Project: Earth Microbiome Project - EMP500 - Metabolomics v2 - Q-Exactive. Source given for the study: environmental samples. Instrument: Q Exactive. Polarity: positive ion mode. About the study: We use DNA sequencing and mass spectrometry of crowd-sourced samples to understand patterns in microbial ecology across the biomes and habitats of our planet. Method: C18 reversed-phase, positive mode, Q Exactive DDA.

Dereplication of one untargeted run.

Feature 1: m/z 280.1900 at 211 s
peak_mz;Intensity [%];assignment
280.1898;100.0;C16H26NO3+ precursor
121.0646;42.4;C8H9O+ loss of C8H17NO2
262.1799;36.2;C16H24NO2+ loss of H2O
85.0284;10.1;C4H5O2+ loss of C12H21NO
238.0936;9.9;
144.0806;9.1;C10H10N+ loss of C6H16O3
107.0489;6.6;C7H7O+ loss of C9H19NO2
224.0784;5.9;
86.0961;5.7;C5H12N+ loss of C11H14O3
234.1838;5.0;
93.0698;4.6;C7H9+ loss of C9H17NO3
166.0859;4.3;C9H12NO2+ loss of C7H14O
132.1015;4.2;C6H14NO2+ loss of C10H12O
220.1693;4.0;C14H22NO+ loss of C2H4O2
-> Tentative composition C16H26NO3+. (p = 0.87)

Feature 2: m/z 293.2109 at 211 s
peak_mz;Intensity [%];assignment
99.0439;100.0;C5H7O2+ loss of C13H22O
149.0960;76.7;C10H13O+ loss of C8H16O2
125.0961;66.7;C8H13O+ loss of C10H16O2
71.0494;65.5;C4H7O+
137.0455;64.9;
171.1163;62.6;
109.0648;58.2;C7H9O+ loss of C11H20O2
93.0697;57.5;C7H9+
293.2123;56.6;C18H29O3+ precursor
275.2010;52.9;C18H27O2+ loss of H2O
147.1167;49.3;C11H15+ loss of C7H14O3
107.0855;48.2;C8H11+ loss of C10H18O3
123.0800;46.3;C8H11O+ loss of C10H18O2
119.0854;44.5;C9H11+ loss of C9H18O3
-> The ion is C18H29O3+. (p = 1.00)

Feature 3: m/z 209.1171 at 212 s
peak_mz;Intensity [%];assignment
151.1115;100.0;C10H15O+ loss of C2H2O2
191.1064;68.8;C12H15O2+ loss of H2O
163.1114;56.6;C11H15O+ loss of CH2O2
123.0804;55.7;C8H11O+ loss of C4H6O2
109.0647;54.5;C7H9O+ loss of C5H8O2
145.1009;53.9;C11H13+ loss of CH2O2 + H2O
133.1012;49.0;C10H13+ loss of C2H4O3
71.0494;48.0;C4H7O+ loss of C8H10O2
93.0697;46.5;C7H9+ loss of C5H8O3
99.0440;46.4;C5H7O2+ loss of C7H10O
191.1427;43.7;
107.0855;41.6;C8H11+ loss of C4H6O3
209.1165;41.5;C12H17O3+ precursor
121.1011;40.7;C9H13+ loss of C3H4O3
-> The ion is C12H17O3+. (p = 1.00)

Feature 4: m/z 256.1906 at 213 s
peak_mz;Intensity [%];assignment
112.1119;100.0;C7H14N+ loss of C7H12O3
142.0861;71.5;C7H12NO2+ loss of C7H14O
256.1900;43.2;C14H26NO3+ precursor
99.0804;35.5;C6H11O+ loss of C8H15NO2
96.0808;30.1;C6H10N+ loss of C8H16O3
71.0858;27.7;C5H11+ loss of C9H15NO3
158.1172;19.6;C8H16NO2+ loss of C6H10O
210.1851;19.1;C13H24NO+ loss of CH2O2
124.0758;15.0;C7H10NO+ loss of C7H16O2
95.0852;7.0;C7H11+ loss of C7H15NO3
69.0701;6.0;C5H9+ loss of C9H17NO3
102.0548;3.7;
142.1227;3.5;
131.0847;3.4;
-> Ion C14H26NO3+, likely [M+H]+ of C14H25NO3; structure open. Likely class: Carboxylic acids and derivatives. (p = 0.95)

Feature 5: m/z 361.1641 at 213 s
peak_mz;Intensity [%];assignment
181.0856;100.0;C10H13O3+ loss of C10H12O3
189.0907;71.4;C12H13O2+ loss of C8H12O4
167.0700;57.8;C9H11O3+ loss of C11H14O3
361.1619;40.6;C20H25O6+ precursor
285.1110;28.8;
161.0598;26.1;C10H9O2+
163.0750;23.7;C10H11O2+ loss of C10H14O4
151.0753;20.3;C9H11O2+
157.0647;18.4;C11H9O+
121.0647;18.4;C8H9O+
107.0492;15.8;C7H7O+
317.1378;15.0;C18H21O5+ loss of C2H4O
315.1241;13.9;
257.1167;13.3;C16H17O3+ loss of C4H8O3
-> The ion is C20H25O6+. (p = 1.00)

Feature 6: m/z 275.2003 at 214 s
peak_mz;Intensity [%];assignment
275.2004;100.0;C18H27O2+ precursor
123.0803;45.2;C8H11O+ loss of C10H16O
147.1167;44.7;C11H15+ loss of C7H12O2
189.1272;38.7;C13H17O+ loss of C5H10O
149.0960;35.6;C10H13O+ loss of C8H14O
99.0439;34.9;C5H7O2+ loss of C13H20
257.1899;33.6;C18H25O+ loss of H2O
135.0803;33.4;C9H11O+ loss of C9H16O
119.0854;30.2;C9H11+ loss of C9H16O2
107.0854;28.3;C8H11+ loss of C10H16O2
133.1011;24.3;C10H13+ loss of C8H14O2
109.1012;23.8;C8H13+ loss of C10H14O2
125.0959;23.7;C8H13O+ loss of C10H14O
199.1478;23.2;C15H19+ loss of C3H8O2
-> The ion is C18H27O2+. (p = 1.00)

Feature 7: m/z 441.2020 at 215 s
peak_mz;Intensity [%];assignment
177.0544;100.0;C10H9O3+ feruloyl acylium
265.1544;30.9;C14H21N2O3+ loss of C10H8O3
145.0283;22.4;C9H5O2+
193.1334;4.5;C11H17N2O+
179.1178;3.5;
89.1073;3.1;
248.1298;2.7;
72.0808;2.4;
125.0960;2.3;
-> C24H28N2O6, seen as [M+H]+; assigned to Diferuloyl putrescine, COc1cc(C=CC(=O)NCCCCNC(=O)C=Cc2ccc(O)c(OC)c2)ccc1O. (p = 0.94).
Candidates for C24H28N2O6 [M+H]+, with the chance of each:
- Diferuloyl putrescine, COc1cc(C=CC(=O)NCCCCNC(=O)C=Cc2ccc(O)c(OC)c2)ccc1O 0.94
- not listed 0.06

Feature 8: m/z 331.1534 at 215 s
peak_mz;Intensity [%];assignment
151.0752;100.0;C9H11O2+ loss of C10H12O3
137.0596;58.6;C8H9O2+ loss of C11H14O3
331.1512;41.4;C19H23O5+ precursor
189.0908;34.7;C12H13O2+ loss of C7H10O3
227.1066;30.9;C15H15O2+ loss of C4H8O3
255.1013;30.1;C16H15O3+ loss of C3H8O2
287.1275;27.2;C17H19O4+ loss of C2H4O
163.0751;23.1;C10H11O2+ loss of C9H12O3
285.1116;19.2;C17H17O4+ loss of C2H6O
253.1222;16.3;C17H17O2+ loss of C2H6O3
109.1011;14.6;C8H13+
119.0490;13.8;C8H7O+
195.0801;12.2;C14H11O+ loss of C5H12O4
149.0596;11.3;C9H9O2+ loss of C10H14O3
-> The ion is C19H23O5+. (p = 1.00)

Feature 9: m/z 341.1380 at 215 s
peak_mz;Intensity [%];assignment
187.0751;100.0;C12H11O2+ loss of C8H10O3
281.1170;90.9;C18H17O3+ loss of C2H4O2
309.1118;75.7;C19H17O4+ loss of CH4O
167.0702;62.7;C9H11O3+ loss of C11H10O2
137.0596;50.1;C8H9O2+
129.0696;43.4;C10H9+
341.1379;42.0;C20H21O5+ precursor
161.0599;37.9;C10H9O2+ loss of C10H12O3
175.0749;35.7;C11H11O2+ loss of C9H10O3
249.0914;34.2;C17H13O2+ loss of C3H8O3
221.0964;25.0;C16H13O+ loss of C4H8O4
277.0856;19.4;C18H13O3+ loss of C2H8O2
159.0800;19.0;C11H11O+ loss of C9H10O4
107.0491;19.0;C7H7O+
-> The ion is C20H21O5+. (p = 0.98)

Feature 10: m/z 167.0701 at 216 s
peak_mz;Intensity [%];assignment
167.0701;100.0;C9H11O3+ precursor
107.0854;23.8;
95.0854;19.3;C7H11+ loss of C2O3
93.0699;14.7;C7H9+ loss of C2H2O3
84.9597;13.2;
121.1011;12.6;
81.0700;11.9;C6H9+ loss of C3H2O3
109.0647;11.0;C7H9O+ loss of C2H2O2
71.0493;10.5;C4H7O+ loss of C5H4O2
149.0962;9.3;
123.0439;8.8;C7H7O2+ loss of C2H4O
79.0544;8.1;C6H7+ loss of C3H4O3
149.1322;8.0;
109.1012;6.6;
-> The ion is C9H11O3+. Possibly formed in the source. (p = 1.00)

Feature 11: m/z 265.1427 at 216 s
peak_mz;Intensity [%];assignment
265.1417;100.0;C15H21O4+ precursor
247.1319;21.3;C15H19O3+ loss of H2O
161.0955;15.1;C11H13O+ loss of C4H8O3
205.1223;12.9;C13H17O2+ loss of C2H4O2
99.0437;12.4;C5H7O2+ loss of C10H14O2
119.0854;11.6;C9H11+ loss of C6H10O4
137.0962;10.8;C9H13O+ loss of C6H8O3
71.0493;10.3;C4H7O+ loss of C11H14O3
93.0697;10.0;C7H9+ loss of C8H12O4
135.0799;9.8;C9H11O+ loss of C6H10O3
81.0699;9.6;C6H9+ loss of C9H12O4
121.0647;9.1;C8H9O+ loss of C7H12O3
247.1792;8.7;
95.0852;8.7;C7H11+ loss of C8H10O4
-> Level 4: C15H21O4+.

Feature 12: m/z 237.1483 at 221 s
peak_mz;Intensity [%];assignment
139.0751;100.0;C8H11O2+ loss of C6H10O
237.1474;82.3;C14H21O3+ precursor
151.0752;63.8;C9H11O2+ loss of C5H10O
99.0803;36.1;C6H11O+ loss of C8H10O2
219.1377;26.6;C14H19O2+ loss of H2O
127.1117;24.5;C8H15O+ loss of C6H6O2
123.0803;23.2;C8H11O+ loss of C6H10O2
71.0493;18.4;C4H7O+ loss of C10H14O2
149.0962;16.2;C10H13O+ loss of C4H8O2
95.0855;16.1;C7H11+ loss of C7H10O3
121.1011;10.0;C9H13+ loss of C5H8O3
93.0698;9.6;C7H9+ loss of C7H12O3
173.1322;8.6;C13H17+ loss of CH2O2 + H2O
191.1426;8.2;C13H19O+ loss of CH2O2
-> The ion is C14H21O3+. (p = 1.00)
